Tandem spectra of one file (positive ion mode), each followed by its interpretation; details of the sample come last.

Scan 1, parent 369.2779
1) [105.0696,0.260] "C8H9+"
2) [107.0482,0.288] "C7H7O+"
3) [107.0853,0.300] "C8H11+"
4) [109.1006,0.246] "C8H13+"
5) [119.0846,0.269] "C9H11+"
6) [133.1007,0.265]
7) [135.1159,0.266]
8) [147.1157,0.440]
9) [149.0959,0.373] "C10H13O+"
10) [203.1786,1.000] "C15H23+"
ID: Best ion formula, uncertain: C25H37O2+. Retention time: 887 s.

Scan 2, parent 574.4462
1) [95.0850,0.052] "C7H11+"
2) [137.1319,0.127] "C10H17+"
3) [149.1320,0.047]
4) [151.1473,0.047] "C11H19+"
5) [191.1801,0.049]
6) [203.1793,0.048] "C15H23+"
7) [259.2415,0.128] "C19H31+"
8) [271.2396,0.053]
9) [409.3821,1.000] "C30H49+"
10) [410.3854,0.161]
ID: Ion C35H60NO5+, likely [M+NH4]+ of C35H56O5; structure open. Class: Prenol lipids. Retention time: 889 s.

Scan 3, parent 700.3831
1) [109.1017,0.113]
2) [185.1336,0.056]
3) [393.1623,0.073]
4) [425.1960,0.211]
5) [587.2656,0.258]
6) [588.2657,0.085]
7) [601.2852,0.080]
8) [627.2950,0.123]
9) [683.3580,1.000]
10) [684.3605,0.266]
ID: No confident match or formula. Retention time: 892 s.

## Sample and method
Source given for the study: eudicotyledons
Mass spectrometer: Maxis II q-TOF
Preparation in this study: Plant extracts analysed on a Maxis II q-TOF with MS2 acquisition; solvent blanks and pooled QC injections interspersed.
Title: Various plant parts
Keywords: Euphorbia, LC-MS
Repository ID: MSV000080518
